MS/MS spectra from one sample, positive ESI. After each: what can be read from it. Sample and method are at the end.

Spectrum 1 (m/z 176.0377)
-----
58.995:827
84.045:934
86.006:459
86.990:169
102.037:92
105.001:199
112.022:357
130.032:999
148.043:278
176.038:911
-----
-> Composition C6H10NO3S+; not identified further. Class: Carboxylic acids and derivatives. Confidence 1.00. Elutes at 434 s. CE 53.
Chance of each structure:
35% 2-acetyl-1,3-thiazolidine-4-carboxylic acid, CC(=O)C1NC(C(=O)O)CS1 as [M+H]+
4% 2-(1,2-dihydroxyethyl)-1,3-thiazolidine-4-carboxylic acid, O=C(O)C1CSC(C(O)CO)N1 as [M+H-H2O]+
3% O=CCC1NC(C(=O)O)CS1 as [M+H]+ (in silico)
58% other
Assigned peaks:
176.038 C6H10NO3S+ precursor
148.043 C5H10NO2S+ loss of CO
130.032 C5H8NOS+ loss of CH2O2
112.022 C5H6NS+ loss of CH2O2 + H2O
105.001 C3H5O2S+ loss of C3H5NO
102.037 C4H8NS+ loss of C2H2O3
86.990 C3H3OS+ loss of C3H7NO2
86.006 C3H4NS+ loss of C3H6O3
84.045 C4H6NO+ loss of C2H4O2S
58.995 C2H3S+ loss of C4H7NO3

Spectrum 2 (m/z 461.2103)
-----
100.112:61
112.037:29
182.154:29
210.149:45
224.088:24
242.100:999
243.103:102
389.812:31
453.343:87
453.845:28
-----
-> Composition C18H34N2NaO10+; not identified further. Confidence 0.97. Elutes at 506 s. CE 53.
Assigned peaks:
242.100 C9H17NNaO5+
210.149 C12H20NO2+
100.112 C6H14N+

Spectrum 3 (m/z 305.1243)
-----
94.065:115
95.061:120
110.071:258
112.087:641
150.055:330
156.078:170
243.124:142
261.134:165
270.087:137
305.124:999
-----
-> C14H17N4O4+; most likely C14H16N4O4 as [M+H]+. No structure assigned. Class: Carboxylic acids and derivatives. Confidence 0.88. Elutes at 505 s. CE 53.
Chance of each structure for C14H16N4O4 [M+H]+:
30% Cc1ncc(CO)c(C2NC(C(=O)O)Cc3[nH]cnc32)c1O
11% Cc1ncc(CO)c(C=NC(Cc2cnc[nH]2)C(=O)O)c1O
5% Histamine-betaxanthin, O=C(O)C1=CC(=CC=NCCc2cnc[nH]2)CC(C(=O)O)N1
54% other
Assigned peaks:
305.124 C14H17N4O4+ precursor
270.087 C14H12N3O3+ loss of H2O + NH3
261.134 C13H17N4O2+ loss of CO2
243.124 C13H15N4O+ loss of CH2O3
156.078 C6H10N3O2+ loss of C8H7NO2
150.055 C8H8NO2+ loss of C6H9N3O2
112.087 C5H10N3+ loss of C9H7NO4
110.071 C5H8N3+ loss of C9H9NO4
95.061 C5H7N2+
94.065 C6H8N+

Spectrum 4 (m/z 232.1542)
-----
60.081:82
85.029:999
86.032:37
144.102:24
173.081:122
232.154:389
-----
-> [M+H]+ of CAR 4:0, C11H21NO4; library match, given at the level the spectrum supports. Belongs to acylcarnitine. Elutes at 468 s. CE 53.
Assigned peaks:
232.154 C11H22NO4+ precursor
173.081 C8H13O4+ loss of C3H9N
144.102 C7H14NO2+ loss of C4H8O2
85.029 C4H5O2+ loss of C7H17NO2
60.081 C3H10N+ loss of C8H12O4

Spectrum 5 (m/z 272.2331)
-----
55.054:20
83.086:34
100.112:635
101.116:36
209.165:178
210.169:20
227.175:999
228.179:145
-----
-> Formula C14H29N3O2 ([M+H]+), rings plus double bonds: 2. No structure assigned. Elutes at 426 s. CE 53.
Assigned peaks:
227.175 C12H23N2O2+ loss of C2H7N
209.165 C12H21N2O+ loss of C2H9NO
100.112 C6H14N+ loss of C8H16N2O2

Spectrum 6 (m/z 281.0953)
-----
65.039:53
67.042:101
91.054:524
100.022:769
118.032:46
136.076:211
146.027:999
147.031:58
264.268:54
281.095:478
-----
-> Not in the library, but it fragments like Phenylacetylglutamine (NC(=O)CCC(NC(=O)Cc1ccccc1)C(=O)O) offset by +15.9772 = +S -O. Ion C13H17N2O3S+, neutral C13H16N2O3S. The formula is firmer than the structure. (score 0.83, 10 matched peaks). Elutes at 426 s. CE 53.
Assigned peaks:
281.095 C13H17N2O3S+ precursor
146.027 C5H8NO2S+ loss of C8H9NO
136.076 C8H10NO+ loss of C5H7NO2S
118.032 C4H8NOS+ loss of C9H9NO2
100.022 C4H6NS+ loss of C9H11NO3
91.054 C7H7+ loss of C6H10N2O3S

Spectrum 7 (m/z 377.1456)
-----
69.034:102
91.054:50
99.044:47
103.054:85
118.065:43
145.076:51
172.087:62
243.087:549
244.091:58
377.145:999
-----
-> Level 3: C17H20N4O6 | [M+H]+ | Riboflavin or isomer | c12cc(C)c(C)cc1n(CC(O)C(O)C(O)CO)c1nc(=O)[nH]c(=O)c-1n2. (Organoheterocyclic compounds / Pteridines and derivatives). Elutes at 469 s. CE 53.
Assigned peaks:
377.145 C17H21N4O6+ precursor
172.087 C10H10N3+
145.076 C9H9N2+
118.065 C8H8N+
103.054 C8H7+
99.044 C5H7O2+
91.054 C7H7+
69.034 C4H5O+

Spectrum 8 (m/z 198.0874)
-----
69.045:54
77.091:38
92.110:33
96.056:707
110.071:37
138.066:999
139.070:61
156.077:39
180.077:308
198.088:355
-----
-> C8H12N3O3+; most likely C8H11N3O3 as [M+H]+. No structure assigned. Confidence 0.98. Elutes at 451 s. CE 53.
Chance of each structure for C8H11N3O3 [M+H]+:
19% 3-(2-acetamido-1H-imidazol-5-yl)propanoic acid, CC(=O)Nc1ncc(CCC(=O)O)[nH]1
3% CC(=O)Nc1nc[nH]c1CCC(=O)O (in silico)
78% other
Assigned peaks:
198.088 C8H12N3O3+ precursor
180.077 C8H10N3O2+ loss of H2O
138.066 C6H8N3O+ loss of C2H4O2
96.056 C4H6N3+ loss of C4H6O3
69.045 C3H5N2+ loss of C5H7NO3

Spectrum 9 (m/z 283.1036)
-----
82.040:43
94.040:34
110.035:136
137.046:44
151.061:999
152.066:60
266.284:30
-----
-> Putatively 1-Methylinosine (C11H14N4O5, [M+H]+): Cn1cnc2c(ncn2C2OC(CO)C(O)C2O)c1=O. (Nucleosides, nucleotides, and analogues / Purine nucleosides). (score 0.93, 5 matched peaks). Elutes at 484 s. CE 53.
Assigned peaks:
151.061 C6H7N4O+ (*n1cnc2c(=O)n(C)cnc21)
110.035 C4H4N3O+ loss of C7H11NO4
94.040 C4H4N3+ loss of C7H11NO5
82.040 C3H4N3+

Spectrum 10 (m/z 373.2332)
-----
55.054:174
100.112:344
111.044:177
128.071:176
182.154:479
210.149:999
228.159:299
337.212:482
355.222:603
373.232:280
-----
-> Composition C18H33N2O6+; not identified further. Confidence 0.98. Elutes at 477 s. CE 53.
Assigned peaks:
373.232 C18H33N2O6+ precursor
355.222 C18H31N2O5+ loss of H2O
337.212 C18H29N2O4+ loss of 2 H2O
228.159 C12H22NO3+ loss of C6H11NO3
210.149 C12H20NO2+ loss of C6H13NO4
182.154 C11H20NO+ loss of C7H13NO5
128.071 C6H10NO2+
111.044 C6H7O2+
100.112 C6H14N+
55.054 C4H7+

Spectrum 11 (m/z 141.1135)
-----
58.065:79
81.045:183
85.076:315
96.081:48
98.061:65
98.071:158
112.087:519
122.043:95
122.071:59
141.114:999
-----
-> Composition C6H13N4+; not identified further. Confidence 1.00. Elutes at 455 s. CE 53.
Chance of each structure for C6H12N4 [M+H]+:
16% Methenamine, C1N2CN3CN1CN(C2)C3
8% 1,3,5,7-tetrazatricyclo[5.1.1.13,5]decane, C1N2CN1CN1CN(C1)C2
3% 1,3,5-triazatricyclo[3.3.1.03,7]nonan-7-amine, NC12CN3CN(CN1C3)C2
73% other
Assigned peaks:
141.114 C6H13N4+ precursor
112.087 C5H10N3+ loss of CH3N
98.071 C4H8N3+ loss of C2H5N
85.076 C4H9N2+ loss of C2H4N2
81.045 C4H5N2+ loss of C2H8N2
58.065 C3H8N+ loss of C3H5N3

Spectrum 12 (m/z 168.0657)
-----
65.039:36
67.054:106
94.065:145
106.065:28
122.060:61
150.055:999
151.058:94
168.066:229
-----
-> C8H10NO3+; most likely C8H9NO3 as [M+H]+. No structure assigned. Class: Pyridines and derivatives. Confidence 0.99. Elutes at 467 s. CE 53.
Chance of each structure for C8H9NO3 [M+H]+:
15% Pyridoxal, Cc1ncc(CO)c(C=O)c1O
85% other
Assigned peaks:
168.066 C8H10NO3+ precursor
150.055 C8H8NO2+ loss of H2O
122.060 C7H8NO+ loss of CH2O2
94.065 C6H8N+ loss of C2H2O3
67.054 C5H7+ loss of C3H3NO3

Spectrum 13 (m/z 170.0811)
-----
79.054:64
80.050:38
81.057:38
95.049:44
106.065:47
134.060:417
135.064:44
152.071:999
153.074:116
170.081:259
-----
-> Putatively pyridoxine (C8H11NO3, [M+H]+): c1(C)ncc(CO)c(CO)c1O. (Pyridines and derivatives). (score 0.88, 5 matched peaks). Elutes at 463 s. CE 53.
Assigned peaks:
170.081 C8H12NO3+ precursor
152.071 C8H10NO2+ loss of H2O
134.060 C8H8NO+ loss of 2 H2O
106.065 C7H8N+ loss of CH2O2 + H2O
95.049 C6H7O+ loss of C2H5NO2
80.050 C5H6N+ loss of C3H6O3
79.054 C6H7+ loss of C2H5NO3

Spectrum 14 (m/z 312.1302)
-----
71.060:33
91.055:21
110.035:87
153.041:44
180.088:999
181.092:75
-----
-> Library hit: N2,N2-Dimethylguanosine; C12H17N5O5; [M+H]+; CN(C)c1nc(=O)c2ncn(C3OC(CO)C(O)C3O)c2[nH]1. Compound class: Nucleosides, nucleotides, and analogues / Purine nucleosides. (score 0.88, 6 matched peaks). Elutes at 481 s. CE 53.
Assigned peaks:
180.088 C7H10N5O+ (*n1cnc2c(=O)nc(N(C)C)[nH]c21)
110.035 C4H4N3O+
71.060 C3H7N2+

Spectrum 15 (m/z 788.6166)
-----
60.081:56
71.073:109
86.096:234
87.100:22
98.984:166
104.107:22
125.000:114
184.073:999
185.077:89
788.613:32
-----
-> [M+H]+ of PC 36:1, C44H86NO8P (rule-based lipid annotation). Elutes at 420 s. CE 53.
Assigned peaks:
788.613 C44H87NO8P+ precursor
184.073 C5H15NO4P+
125.000 C2H6O4P+
98.984 H4O4P+
86.096 C5H12N+
60.081 C3H10N+

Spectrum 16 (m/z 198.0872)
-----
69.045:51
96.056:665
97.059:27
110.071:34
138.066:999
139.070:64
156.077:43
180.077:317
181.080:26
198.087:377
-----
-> C8H12N3O3+; most likely C8H11N3O3 as [M+H]+. No structure assigned. Confidence 0.98. Elutes at 472 s. CE 53.
Chance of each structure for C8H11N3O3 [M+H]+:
19% 3-(2-acetamido-1H-imidazol-5-yl)propanoic acid, CC(=O)Nc1ncc(CCC(=O)O)[nH]1
3% CC(=O)Nc1nc[nH]c1CCC(=O)O (in silico)
78% other
Assigned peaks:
198.087 C8H12N3O3+ precursor
180.077 C8H10N3O2+ loss of H2O
156.077 C6H10N3O2+ loss of C2H2O
138.066 C6H8N3O+ loss of C2H4O2
96.056 C4H6N3+ loss of C4H6O3
69.045 C3H5N2+ loss of C5H7NO3

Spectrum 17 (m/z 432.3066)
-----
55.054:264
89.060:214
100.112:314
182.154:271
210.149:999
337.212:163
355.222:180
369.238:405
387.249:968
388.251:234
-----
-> Best ion formula, uncertain: C21H42N3O6+. Confidence 0.71. Elutes at 415 s. CE 53.
Assigned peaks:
387.249 C19H35N2O6+ loss of C2H7N
369.238 C19H33N2O5+ loss of C2H9NO
337.212 C18H29N2O4+ loss of C3H13NO2
210.149 C12H20NO2+
182.154 C11H20NO+
100.112 C6H14N+
55.054 C4H7+

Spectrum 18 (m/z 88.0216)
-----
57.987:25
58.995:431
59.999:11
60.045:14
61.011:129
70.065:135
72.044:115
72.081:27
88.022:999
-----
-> Composition C3H6NS+; not identified further. Possibly formed in the source. Confidence 1.00. Elutes at 508 s. CE 53.
Assigned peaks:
88.022 C3H6NS+ precursor
61.011 C2H5S+ loss of HCN
58.995 C2H3S+ loss of CH3N

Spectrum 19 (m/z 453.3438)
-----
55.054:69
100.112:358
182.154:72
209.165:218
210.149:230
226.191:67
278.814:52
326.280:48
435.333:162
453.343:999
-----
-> Composition C24H45N4O4+; not identified further. Class: Lactams. Confidence 0.99. Elutes at 461 s. CE 53.
Assigned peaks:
453.343 C24H45N4O4+ precursor
435.333 C24H43N4O3+ loss of H2O
326.280 C18H36N3O2+ loss of C6H9NO2
226.191 C12H24N3O+
210.149 C12H20NO2+
209.165 C12H21N2O+
182.154 C11H20NO+
100.112 C6H14N+
55.054 C4H7+

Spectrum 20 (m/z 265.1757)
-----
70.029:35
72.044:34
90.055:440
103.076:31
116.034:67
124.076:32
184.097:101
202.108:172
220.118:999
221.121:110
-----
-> Composition C11H25N2O5+; not identified further. Class: Carboxylic acids and derivatives. Confidence 0.98. Elutes at 492 s. CE 53.
Assigned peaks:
220.118 C9H18NO5+ loss of C2H7N
202.108 C9H16NO4+ loss of C2H9NO
184.097 C9H14NO3+ loss of C2H11NO2
116.034 C4H6NO3+ loss of C7H19NO2
90.055 C3H8NO2+ loss of C8H17NO3

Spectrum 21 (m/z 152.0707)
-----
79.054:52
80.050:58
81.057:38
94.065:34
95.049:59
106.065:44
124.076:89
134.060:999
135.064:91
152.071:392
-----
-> Composition C8H10NO2+; not identified further. Confidence 1.00. Elutes at 455 s. CE 53.
Assigned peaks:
152.071 C8H10NO2+ precursor
134.060 C8H8NO+ loss of H2O
124.076 C7H10NO+ loss of CO
106.065 C7H8N+ loss of CH2O2
95.049 C6H7O+ loss of C2H3NO
80.050 C5H6N+ loss of C3H4O2
79.054 C6H7+ loss of C2H3NO2

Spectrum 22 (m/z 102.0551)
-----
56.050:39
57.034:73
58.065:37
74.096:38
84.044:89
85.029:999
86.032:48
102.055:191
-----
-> Composition C4H8NO2+; not identified further. Confidence 1.00. Elutes at 476 s. CE 53.
Assigned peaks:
102.055 C4H8NO2+ precursor
85.029 C4H5O2+ loss of NH3
84.044 C4H6NO+ loss of H2O
57.034 C3H5O+ loss of CH3NO

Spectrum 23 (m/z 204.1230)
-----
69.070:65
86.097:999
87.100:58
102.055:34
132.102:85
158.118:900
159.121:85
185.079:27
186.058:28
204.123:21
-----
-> Composition C9H18NO4+; not identified further. Class: Carboxylic acids and derivatives. Confidence 1.00. Elutes at 426 s. CE 53.
Assigned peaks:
204.123 C9H18NO4+ precursor
158.118 C8H16NO2+ loss of CH2O2
132.102 C6H14NO2+ loss of C3H4O2
86.097 C5H12N+ loss of C4H6O4
69.070 C5H9+ loss of C4H9NO4

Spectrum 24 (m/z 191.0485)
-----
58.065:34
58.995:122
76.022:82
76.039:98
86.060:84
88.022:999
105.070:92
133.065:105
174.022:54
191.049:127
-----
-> C6H11N2O3S+; most likely C6H10N2O3S as [M+H]+. No structure assigned. Class: Carboxylic acids and derivatives. Confidence 0.94. Elutes at 499 s. CE 53.
Chance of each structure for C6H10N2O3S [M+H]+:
22% 2-[[(4R)-1,3-thiazolidine-4-carbonyl]amino]acetic acid, O=C(O)CNC(=O)C1CSCN1 (in silico)
78% other
Assigned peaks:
191.049 C6H11N2O3S+ precursor
174.022 C6H8NO3S+ loss of NH3
88.022 C3H6NS+ loss of C3H5NO3
86.060 C4H8NO+ loss of C2H3NO2S
76.039 C2H6NO2+ loss of C4H5NOS
76.022 C2H6NS+ loss of C4H5NO3
58.995 C2H3S+ loss of C4H8N2O3

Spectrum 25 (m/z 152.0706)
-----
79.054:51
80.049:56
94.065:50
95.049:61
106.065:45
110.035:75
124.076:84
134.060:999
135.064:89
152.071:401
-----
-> Composition C8H10NO2+; not identified further. Confidence 1.00. Elutes at 479 s. CE 53.
Assigned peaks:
152.071 C8H10NO2+ precursor
134.060 C8H8NO+ loss of H2O
124.076 C7H10NO+ loss of CO
106.065 C7H8N+ loss of CH2O2
95.049 C6H7O+ loss of C2H3NO
94.065 C6H8N+ loss of C2H2O2
80.049 C5H6N+ loss of C3H4O2
79.054 C6H7+ loss of C2H3NO2

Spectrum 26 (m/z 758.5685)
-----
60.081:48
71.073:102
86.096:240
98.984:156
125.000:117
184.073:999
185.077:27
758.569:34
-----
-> phosphatidylcholine; PC 34:2; C42H80NO8P; [M+H]+. Elutes at 425 s. CE 53.
Assigned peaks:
758.569 C42H81NO8P+ precursor
184.073 C5H15NO4P+
125.000 C2H6O4P+
98.984 H4O4P+
86.096 C5H12N+
60.081 C3H10N+

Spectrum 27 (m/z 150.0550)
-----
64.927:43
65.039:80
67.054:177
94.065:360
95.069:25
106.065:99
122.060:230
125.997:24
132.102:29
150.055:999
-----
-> Composition C8H8NO2+; not identified further. Class: Pyridines and derivatives. Confidence 1.00. Elutes at 472 s. CE 53.
Assigned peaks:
150.055 C8H8NO2+ precursor
122.060 C7H8NO+ loss of CO
106.065 C7H8N+ loss of CO2
94.065 C6H8N+ loss of C2O2
67.054 C5H7+ loss of C3HNO2
65.039 C5H5+ loss of C3H3NO2

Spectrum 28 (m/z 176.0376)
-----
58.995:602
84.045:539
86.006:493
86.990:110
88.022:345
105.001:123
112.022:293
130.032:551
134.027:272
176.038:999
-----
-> Composition C6H10NO3S+; not identified further. Class: Carboxylic acids and derivatives. Confidence 0.99. Elutes at 504 s. CE 53.
Chance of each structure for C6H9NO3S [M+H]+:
26% 2-acetyl-1,3-thiazolidine-4-carboxylic acid, CC(=O)C1NC(C(=O)O)CS1
3% O=CCC1NC(C(=O)O)CS1 (in silico)
71% other
Assigned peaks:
176.038 C6H10NO3S+ precursor
134.027 C4H8NO2S+ loss of C2H2O
130.032 C5H8NOS+ loss of CH2O2
112.022 C5H6NS+ loss of CH2O2 + H2O
105.001 C3H5O2S+ loss of C3H5NO
88.022 C3H6NS+ loss of C3H4O3
86.990 C3H3OS+ loss of C3H7NO2
86.006 C3H4NS+ loss of C3H6O3
84.045 C4H6NO+ loss of C2H4O2S
58.995 C2H3S+ loss of C4H7NO3

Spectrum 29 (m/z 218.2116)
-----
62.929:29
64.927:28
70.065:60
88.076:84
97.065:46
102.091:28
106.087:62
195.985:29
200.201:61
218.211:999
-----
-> Composition C12H28NO2+; not identified further. Confidence 0.99. Elutes at 418 s. CE 53.
Chance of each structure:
30% Dodecanoic acid, CCCCCCCCCCCC(=O)O as [M+NH4]+
30% 2-[2-hydroxyethyl(octyl)amino]ethanol, CCCCCCCCN(CCO)CCO as [M+H]+
40% other
Assigned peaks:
218.211 C12H28NO2+ precursor
200.201 C12H26NO+ loss of H2O
106.087 C4H12NO2+ loss of C8H16
102.091 C5H12NO+ loss of C7H16O
97.065 C6H9O+ loss of C6H19NO
88.076 C4H10NO+ loss of C8H18O
70.065 C4H8N+ loss of C8H20O2

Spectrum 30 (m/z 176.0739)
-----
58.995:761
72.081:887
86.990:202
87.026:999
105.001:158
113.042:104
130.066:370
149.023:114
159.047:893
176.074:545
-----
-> Composition C7H14NO2S+; not identified further. Class: Carboxylic acids and derivatives. Confidence 1.00. Elutes at 421 s. CE 53.
Assigned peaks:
176.074 C7H14NO2S+ precursor
159.047 C7H11O2S+ loss of NH3
113.042 C6H9S+ loss of CH5NO2
105.001 C3H5O2S+ loss of C4H9N
87.026 C4H7S+ loss of C3H7NO2
86.990 C3H3OS+ loss of C4H11NO
72.081 C4H10N+ loss of C3H4O2S
58.995 C2H3S+ loss of C5H11NO2

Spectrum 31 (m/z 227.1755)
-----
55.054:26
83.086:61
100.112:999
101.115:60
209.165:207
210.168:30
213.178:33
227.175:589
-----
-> Composition C12H23N2O2+; not identified further. Confidence 1.00. Elutes at 414 s. CE 53.
Assigned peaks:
227.175 C12H23N2O2+ precursor
209.165 C12H21N2O+ loss of H2O
100.112 C6H14N+ loss of C6H9NO2
83.086 C6H11+ loss of C6H12N2O2

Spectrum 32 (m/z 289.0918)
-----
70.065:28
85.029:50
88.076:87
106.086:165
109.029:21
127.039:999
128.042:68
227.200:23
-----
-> Composition C12H17O8+; not identified further. Confidence 1.00. Elutes at 451 s. CE 53.
Assigned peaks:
127.039 C6H7O3+ loss of C6H10O5
85.029 C4H5O2+

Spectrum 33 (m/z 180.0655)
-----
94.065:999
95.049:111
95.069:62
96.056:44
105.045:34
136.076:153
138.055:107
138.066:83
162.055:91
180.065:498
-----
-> C9H9NO3, [M+H]+: 4-Acetamidobenzoic acid or an isomer (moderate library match). CC(=O)Nc1ccc(C(=O)O)cc1. Belongs to Benzene and substituted derivatives. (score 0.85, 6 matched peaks). Elutes at 504 s. CE 53.
Assigned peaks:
180.065 C9H10NO3+ precursor
162.055 C9H8NO2+ loss of H2O
138.055 C7H8NO2+ loss of C2H2O
136.076 C8H10NO+ loss of CO2
94.065 C6H8N+ loss of C3H2O3

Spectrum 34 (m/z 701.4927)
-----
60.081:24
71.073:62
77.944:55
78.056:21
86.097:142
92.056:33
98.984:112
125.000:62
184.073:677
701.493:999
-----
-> Unassigned. Elutes at 412 s. CE 53.

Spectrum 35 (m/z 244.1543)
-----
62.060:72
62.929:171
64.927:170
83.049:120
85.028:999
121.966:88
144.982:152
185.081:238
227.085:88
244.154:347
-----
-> Lipid: CAR 5:1 (C12H21NO4, [M+H]+). Elutes at 456 s. CE 53.
Assigned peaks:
244.154 C12H22NO4+ precursor
185.081 C9H13O4+ loss of C3H9N
85.028 C4H5O2+ loss of C8H17NO2
83.049 C5H7O+ loss of C7H15NO3
62.060 C2H8NO+ loss of C10H14O3

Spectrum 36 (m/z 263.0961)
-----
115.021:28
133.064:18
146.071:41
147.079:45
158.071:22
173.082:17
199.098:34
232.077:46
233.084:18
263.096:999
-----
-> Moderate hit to Thiochrome, c1nc(C)nc2c1CN1C(=N2)SC(CCO)=C1C; C12H14N4OS as [M+H]+. The formula is firmer than the structure. Belongs to Organoheterocyclic compounds / Diazines. Elutes at 430 s. CE 53.
Assigned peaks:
263.096 C12H15N4OS+ precursor
232.077 C11H12N4S+•
199.098 C11H11N4+ loss of CH4OS
173.082 C9H9N4+ loss of C3H6OS
158.071 C9H8N3+ loss of C3H7NOS
147.079 C8H9N3+•
146.071 C8H8N3+ loss of C4H7NOS
133.064 C7H7N3+•
115.021 C5H7OS+ loss of C7H8N4

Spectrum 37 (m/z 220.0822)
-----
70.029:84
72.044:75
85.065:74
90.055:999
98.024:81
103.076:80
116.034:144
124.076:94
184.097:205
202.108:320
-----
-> Composition C8H14NO6+; not identified further. Confidence 0.93. Elutes at 496 s. CE 53.
Assigned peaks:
103.076 C5H11O2+ loss of C3H3NO4
85.065 C5H9O+ loss of C3H5NO5

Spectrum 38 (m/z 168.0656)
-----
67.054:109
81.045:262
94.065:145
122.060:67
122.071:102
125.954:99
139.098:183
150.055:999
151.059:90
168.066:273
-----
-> C8H10NO3+; most likely C8H9NO3 as [M+H]+. No structure assigned. Class: Pyridines and derivatives. Confidence 0.92. Elutes at 446 s. CE 53.
Chance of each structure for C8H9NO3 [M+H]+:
14% Pyridoxal, Cc1ncc(CO)c(C=O)c1O
86% other
Assigned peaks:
168.066 C8H10NO3+ precursor
150.055 C8H8NO2+ loss of H2O
122.060 C7H8NO+ loss of CH2O2
94.065 C6H8N+ loss of C2H2O3
67.054 C5H7+ loss of C3H3NO3

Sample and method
Mass spectrometer: Thermo Q Exactive Orbitrap
Method: MS/MS positive mode
Run type: pooled QC
Run details: chromatography: HILIC; SeQuant ZIC-pHILIC (150 x 4.2 mm, 5 um); material: Cultured cells
Dataset: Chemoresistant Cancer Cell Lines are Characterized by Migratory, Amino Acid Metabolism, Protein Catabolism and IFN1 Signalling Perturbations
